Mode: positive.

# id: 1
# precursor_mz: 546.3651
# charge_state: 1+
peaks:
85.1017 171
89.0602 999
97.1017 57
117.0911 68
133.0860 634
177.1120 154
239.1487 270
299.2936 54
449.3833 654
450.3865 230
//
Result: Likely formula C25H52O9S ([M+NH4]+, ion C25H56NO9S+). Class: Organic sulfuric acids and derivatives. Observed at 381 s.
Candidates for C25H52O9S [M+NH4]+, with the chance of each: 47% CCCCCCCCCCCCCCCOCCOCCOCCOCCOCCOS(=O)(=O)O; 53% not listed
Annotated peaks: m/z 85.1017 C6H13+; m/z 89.0602 C4H9O2+; m/z 97.1017 C7H13+; m/z 117.0911 C6H13O2+; m/z 177.1120 C8H17O4+; m/z 239.1487 C10H23O6+; m/z 449.3833 C25H53O6+ (loss of H3NO3S)

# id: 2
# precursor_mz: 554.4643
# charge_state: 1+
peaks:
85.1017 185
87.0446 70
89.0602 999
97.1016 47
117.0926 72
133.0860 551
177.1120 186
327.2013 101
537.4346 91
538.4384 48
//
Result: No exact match. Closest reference: Polidocanol, CCCCCCCCCCCCOCCOCCOCCOCCOCCOCCOCCOCCOCCO ([M+NH4]+ 600.4681), shifted by -46.0055 (-CH2O2). 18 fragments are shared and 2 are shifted. So [M+NH4]+ of C29H60O8. The link is tentative. Observed at 381 s.
Annotated peaks: m/z 85.1017 C6H13+; m/z 87.0446 C4H7O2+; m/z 97.1016 C7H13+; m/z 327.2013 C14H31O8+; m/z 537.4346 C29H61O8+ (loss of NH3)

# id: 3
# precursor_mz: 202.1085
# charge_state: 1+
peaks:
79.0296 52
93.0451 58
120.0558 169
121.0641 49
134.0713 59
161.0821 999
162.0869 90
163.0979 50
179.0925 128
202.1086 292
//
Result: The ion is C10H12N5+. Observed at 382 s.
Annotated peaks: m/z 79.0296 C4H3N2+ (loss of C6H9N3); m/z 93.0451 C5H5N2+ (loss of C5H7N3); m/z 120.0558 C6H6N3+ (loss of C4H6N2); m/z 134.0713 C7H8N3+ (loss of C3H4N2); m/z 161.0821 C8H9N4+ (loss of C2H3N); m/z 163.0979 C8H11N4+ (loss of C2HN); m/z 202.1086 precursor

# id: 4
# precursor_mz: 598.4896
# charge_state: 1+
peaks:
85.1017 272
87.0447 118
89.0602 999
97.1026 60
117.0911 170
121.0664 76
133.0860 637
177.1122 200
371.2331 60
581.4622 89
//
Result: The ion is C31H68NO9+. Class: Organooxygen compounds. Observed at 383 s.
Annotated peaks: m/z 85.1017 C6H13+; m/z 87.0447 C4H7O2+; m/z 117.0911 C6H13O2+; m/z 581.4622 C31H65O9+ (loss of NH3)

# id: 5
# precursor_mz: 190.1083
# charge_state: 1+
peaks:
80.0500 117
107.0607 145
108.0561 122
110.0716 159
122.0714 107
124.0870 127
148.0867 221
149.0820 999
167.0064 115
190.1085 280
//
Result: The ion is C9H12N5+. Observed at 387 s.
Annotated peaks: m/z 80.0500 C5H6N+ (loss of C4H6N4); m/z 107.0607 C6H7N2+ (loss of C3H5N3); m/z 108.0561 C5H6N3+ (loss of C4H6N2); m/z 110.0716 C5H8N3+ (loss of C4H4N2); m/z 122.0714 C6H8N3+ (loss of C3H4N2); m/z 124.0870 C6H10N3+ (loss of C3H2N2); m/z 148.0867 C8H10N3+ (loss of CH2N2); m/z 149.0820 C7H9N4+ (loss of C2H3N); m/z 190.1085 precursor

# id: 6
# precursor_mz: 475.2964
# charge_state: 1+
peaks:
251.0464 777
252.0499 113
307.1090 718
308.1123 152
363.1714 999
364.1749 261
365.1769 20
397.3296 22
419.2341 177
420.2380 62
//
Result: Likely formula C28H43O4P ([M+H]+, ion C28H44O4P+). Class: Organic phosphoric acids and derivatives. Observed at 387 s.
Candidates for C28H43O4P [M+H]+, with the chance of each: 30% bis(2,4-ditert-butylphenyl) hydrogen phosphate, CC(C)(C)c1ccc(OP(=O)(O)Oc2ccc(C(C)(C)C)cc2C(C)(C)C)c(C(C)(C)C)c1; 7% bis(2,6-ditert-butylphenyl) hydrogen phosphate, CC(C)(C)c1cccc(C(C)(C)C)c1OP(=O)(O)Oc1c(C(C)(C)C)cccc1C(C)(C)C; 4% CC(C)(C)CC(C)(C)c1ccc(OP(=O)(O)Oc2ccc(C(C)(C)CC(C)(C)C)cc2)cc1; 3% bis(3,5-ditert-butylphenyl) hydrogen phosphate, CC(C)(C)c1cc(OP(=O)(O)Oc2cc(C(C)(C)C)cc(C(C)(C)C)c2)cc(C(C)(C)C)c1; 56% not listed
Annotated peaks: m/z 251.0464 C12H12O4P+; m/z 307.1090 C16H20O4P+ (loss of C12H24); m/z 363.1714 C20H28O4P+ (loss of C8H16); m/z 419.2341 C24H36O4P+ (loss of C4H8)

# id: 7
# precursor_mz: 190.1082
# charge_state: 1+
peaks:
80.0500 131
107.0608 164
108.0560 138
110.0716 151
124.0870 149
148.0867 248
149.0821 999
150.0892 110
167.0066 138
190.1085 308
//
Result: The ion is C9H12N5+. Observed at 407 s.
Annotated peaks: m/z 80.0500 C5H6N+ (loss of C4H6N4); m/z 107.0608 C6H7N2+ (loss of C3H5N3); m/z 108.0560 C5H6N3+ (loss of C4H6N2); m/z 110.0716 C5H8N3+ (loss of C4H4N2); m/z 124.0870 C6H10N3+ (loss of C3H2N2); m/z 148.0867 C8H10N3+ (loss of CH2N2); m/z 149.0821 C7H9N4+ (loss of C2H3N); m/z 190.1085 precursor

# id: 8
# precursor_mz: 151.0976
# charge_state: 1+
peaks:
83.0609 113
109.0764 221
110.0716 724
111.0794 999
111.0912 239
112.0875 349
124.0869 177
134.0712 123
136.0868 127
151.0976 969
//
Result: The ion is C7H11N4+. Observed at 412 s.
Annotated peaks: m/z 83.0609 C4H7N2+ (loss of C3H4N2); m/z 109.0764 C6H9N2+ (loss of CH2N2); m/z 110.0716 C5H8N3+ (loss of C2H3N); m/z 111.0912 C6H11N2+ (loss of CN2); m/z 112.0875 C5H10N3+ (loss of C2HN); m/z 124.0869 C6H10N3+ (loss of HCN); m/z 134.0712 C7H8N3+ (loss of NH3); m/z 151.0976 precursor

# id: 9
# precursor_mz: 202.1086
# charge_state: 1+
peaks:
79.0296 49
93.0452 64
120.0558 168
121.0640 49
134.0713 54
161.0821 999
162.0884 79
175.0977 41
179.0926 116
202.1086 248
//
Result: The ion is C10H12N5+. Observed at 413 s.
Annotated peaks: m/z 79.0296 C4H3N2+ (loss of C6H9N3); m/z 93.0452 C5H5N2+ (loss of C5H7N3); m/z 120.0558 C6H6N3+ (loss of C4H6N2); m/z 134.0713 C7H8N3+ (loss of C3H4N2); m/z 161.0821 C8H9N4+ (loss of C2H3N); m/z 175.0977 C9H11N4+ (loss of HCN); m/z 202.1086 precursor

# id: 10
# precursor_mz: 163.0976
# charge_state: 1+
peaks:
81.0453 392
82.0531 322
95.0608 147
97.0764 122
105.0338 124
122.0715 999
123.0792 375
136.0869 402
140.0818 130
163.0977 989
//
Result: The ion is C8H11N4+. Observed at 421 s.
Annotated peaks: m/z 81.0453 C4H5N2+ (loss of C4H6N2); m/z 95.0608 C5H7N2+ (loss of C3H4N2); m/z 97.0764 C5H9N2+ (loss of C3H2N2); m/z 122.0715 C6H8N3+ (loss of C2H3N); m/z 123.0792 C6H9N3+•; m/z 136.0869 C7H10N3+ (loss of HCN); m/z 163.0977 precursor

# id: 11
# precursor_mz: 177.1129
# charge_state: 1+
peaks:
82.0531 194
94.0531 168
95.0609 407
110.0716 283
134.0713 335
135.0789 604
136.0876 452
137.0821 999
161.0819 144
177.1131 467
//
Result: The ion is C9H13N4+. Observed at 427 s.
Annotated peaks: m/z 94.0531 C5H6N2+•; m/z 95.0609 C5H7N2+ (loss of C4H6N2); m/z 110.0716 C5H8N3+ (loss of C4H5N); m/z 134.0713 C7H8N3+ (loss of C2H5N); m/z 135.0789 C7H9N3+•; m/z 136.0876 C7H10N3+ (loss of C2H3N); m/z 137.0821 C6H9N4+ (loss of C3H4); m/z 161.0819 C8H9N4+ (loss of CH4); m/z 177.1131 precursor

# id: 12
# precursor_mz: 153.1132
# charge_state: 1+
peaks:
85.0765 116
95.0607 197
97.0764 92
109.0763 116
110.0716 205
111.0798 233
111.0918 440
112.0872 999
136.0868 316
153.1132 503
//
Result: The ion is C7H13N4+. Observed at 437 s.
Annotated peaks: m/z 85.0765 C4H9N2+ (loss of C3H4N2); m/z 95.0607 C5H7N2+ (loss of C2H6N2); m/z 97.0764 C5H9N2+ (loss of C2H4N2); m/z 109.0763 C6H9N2+ (loss of CH4N2); m/z 110.0716 C5H8N3+ (loss of C2H5N); m/z 111.0918 C6H11N2+ (loss of CH2N2); m/z 112.0872 C5H10N3+ (loss of C2H3N); m/z 136.0868 C7H10N3+ (loss of NH3); m/z 153.1132 precursor

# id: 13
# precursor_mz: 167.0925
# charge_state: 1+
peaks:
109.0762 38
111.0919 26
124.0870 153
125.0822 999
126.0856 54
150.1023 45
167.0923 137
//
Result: The ion is C7H11N4O+. Class: Organonitrogen compounds. Observed at 446 s.
Annotated peaks: m/z 124.0870 C6H10N3+ (loss of HNCO); m/z 125.0822 C5H9N4+ (loss of C2H2O); m/z 167.0923 precursor

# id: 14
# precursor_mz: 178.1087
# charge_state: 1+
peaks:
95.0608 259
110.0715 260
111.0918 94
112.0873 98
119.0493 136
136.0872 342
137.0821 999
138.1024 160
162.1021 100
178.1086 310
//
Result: The ion is C8H12N5+. Observed at 455 s.
Annotated peaks: m/z 95.0608 C5H7N2+ (loss of C3H5N3); m/z 110.0715 C5H8N3+ (loss of C3H4N2); m/z 111.0918 C6H11N2+ (loss of C2HN3); m/z 112.0873 C5H10N3+ (loss of C3H2N2); m/z 136.0872 C7H10N3+ (loss of CH2N2); m/z 137.0821 C6H9N4+ (loss of C2H3N); m/z 138.1024 C7H12N3+ (loss of CN2); m/z 178.1086 precursor

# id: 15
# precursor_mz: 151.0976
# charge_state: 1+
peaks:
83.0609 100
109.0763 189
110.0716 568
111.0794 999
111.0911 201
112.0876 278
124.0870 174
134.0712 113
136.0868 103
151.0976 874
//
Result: The ion is C7H11N4+. Observed at 459 s.
Annotated peaks: m/z 83.0609 C4H7N2+ (loss of C3H4N2); m/z 109.0763 C6H9N2+ (loss of CH2N2); m/z 110.0716 C5H8N3+ (loss of C2H3N); m/z 111.0911 C6H11N2+ (loss of CN2); m/z 112.0876 C5H10N3+ (loss of C2HN); m/z 124.0870 C6H10N3+ (loss of HCN); m/z 134.0712 C7H8N3+ (loss of NH3); m/z 151.0976 precursor

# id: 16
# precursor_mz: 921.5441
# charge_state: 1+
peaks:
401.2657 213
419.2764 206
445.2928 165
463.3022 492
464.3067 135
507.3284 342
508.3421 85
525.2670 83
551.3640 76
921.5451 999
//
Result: No annotation. Observed at 464 s.

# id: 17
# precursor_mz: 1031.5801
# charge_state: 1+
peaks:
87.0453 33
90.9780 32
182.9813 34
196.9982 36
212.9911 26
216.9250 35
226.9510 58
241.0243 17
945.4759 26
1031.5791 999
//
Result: Unassigned. Observed at 464 s.

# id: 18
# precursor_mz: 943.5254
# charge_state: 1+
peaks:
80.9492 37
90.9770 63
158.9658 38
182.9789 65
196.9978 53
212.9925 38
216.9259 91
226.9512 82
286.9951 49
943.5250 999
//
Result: Unknown. Observed at 464 s.

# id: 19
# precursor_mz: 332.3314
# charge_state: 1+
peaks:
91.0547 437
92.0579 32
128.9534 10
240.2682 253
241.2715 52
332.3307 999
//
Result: Benzyl-dimethyl-tetradecylammonium, CCCCCCCCCCCCCC[N+](C)(C)Cc1ccccc1 or a close isomer (C23H42N, [M]+). Class: Benzene and substituted derivatives. Observed at 465 s.
Candidates for C23H42N [M]+, with the chance of each: 95% Benzyl-dimethyl-tetradecylammonium, CCCCCCCCCCCCCC[N+](C)(C)Cc1ccccc1; 5% not listed
Annotated peaks: m/z 91.0547 C7H7+; m/z 240.2682 C16H34N+ (loss of C7H8); m/z 332.3307 precursor

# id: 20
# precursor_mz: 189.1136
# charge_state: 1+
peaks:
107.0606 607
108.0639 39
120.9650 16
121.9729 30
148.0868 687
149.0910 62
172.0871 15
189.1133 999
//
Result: The ion is C10H13N4+. Observed at 466 s.
Annotated peaks: m/z 107.0606 C6H7N2+ (loss of C4H6N2); m/z 148.0868 C8H10N3+ (loss of C2H3N); m/z 189.1133 precursor

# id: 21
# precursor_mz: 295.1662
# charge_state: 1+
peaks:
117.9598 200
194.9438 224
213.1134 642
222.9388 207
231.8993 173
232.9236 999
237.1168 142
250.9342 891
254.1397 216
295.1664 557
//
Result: No annotation. Observed at 471 s.

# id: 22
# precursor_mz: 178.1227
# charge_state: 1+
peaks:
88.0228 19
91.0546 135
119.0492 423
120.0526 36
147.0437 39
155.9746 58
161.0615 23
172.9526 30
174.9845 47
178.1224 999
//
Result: The ion is C11H16NO+. Observed at 518 s.
Annotated peaks: m/z 91.0546 C7H7+ (loss of C4H9NO); m/z 119.0492 C8H7O+ (loss of C3H9N); m/z 178.1224 precursor

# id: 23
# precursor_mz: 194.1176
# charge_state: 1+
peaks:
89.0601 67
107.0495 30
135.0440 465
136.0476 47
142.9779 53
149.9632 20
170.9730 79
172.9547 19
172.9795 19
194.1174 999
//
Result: The ion is C11H16NO2+. Observed at 539 s.
Annotated peaks: m/z 107.0495 C7H7O+ (loss of C4H9NO); m/z 135.0440 C8H7O2+ (loss of C3H9N); m/z 194.1174 precursor

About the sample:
Source given for the study: drinking fountain
Instrument: Q Exactive
Preparation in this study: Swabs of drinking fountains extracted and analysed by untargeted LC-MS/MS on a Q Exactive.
Material: drinking fountain swab
Setting: public drinking fountain
Title: Wide MS Course Human Habitat Group 5
MassIVE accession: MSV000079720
